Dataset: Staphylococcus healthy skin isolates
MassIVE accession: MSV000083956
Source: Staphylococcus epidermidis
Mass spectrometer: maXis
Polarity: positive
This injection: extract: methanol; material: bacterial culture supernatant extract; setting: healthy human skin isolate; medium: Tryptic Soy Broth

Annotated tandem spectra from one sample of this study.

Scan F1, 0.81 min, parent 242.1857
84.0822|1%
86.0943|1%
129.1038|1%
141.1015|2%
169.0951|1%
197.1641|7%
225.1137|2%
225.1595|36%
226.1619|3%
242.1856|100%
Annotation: Main product ions: 225.1595 C12H21N2O2+, 197.1641 C11H21N2O+, 141.1015 C7H13N2O+. Ion C12H24N3O2+, likely [M+H]+ of C12H23N3O2; structure open.
Ranked candidates for C12H23N3O2 [M+H]+: 3-(4-aminobutyl)-6-(2-methylpropyl)piperazine-2,5-dione, CC(C)CC1NC(=O)C(CCCCN)NC1=O 0.40; 3-(4-aminobutyl)-6-[(2S)-butan-2-yl]piperazine-2,5-dione, CCC(C)C1NC(=O)C(CCCCN)NC1=O (in silico) 0.10; other 0.50

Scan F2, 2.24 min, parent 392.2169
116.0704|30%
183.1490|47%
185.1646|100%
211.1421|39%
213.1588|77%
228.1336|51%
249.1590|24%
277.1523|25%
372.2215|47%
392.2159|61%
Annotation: Assigned ions: 213.1588 C11H21N2O2+, 185.1646 C10H21N2O+. Ion C20H30N3O5+, likely [M+H]+ of C20H29N3O5; structure open.

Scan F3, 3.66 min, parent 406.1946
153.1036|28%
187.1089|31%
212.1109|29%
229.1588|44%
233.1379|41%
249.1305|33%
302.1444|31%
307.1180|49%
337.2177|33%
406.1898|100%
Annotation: Ion formula C18H29N3NaO6+; adduct and structure open. This ion alone may not settle the call.

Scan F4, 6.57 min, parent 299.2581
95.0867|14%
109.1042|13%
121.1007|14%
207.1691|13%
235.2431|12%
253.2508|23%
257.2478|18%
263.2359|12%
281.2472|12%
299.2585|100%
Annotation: Fragment formulas: 281.2472 C18H33O2+, 263.2359 C18H31O+, 257.2478 C16H33O2+, 253.2508 C17H33O+, 121.1007 C9H13+, 95.0867 C7H11+. Ion formula C18H35O3+; adduct and structure open.
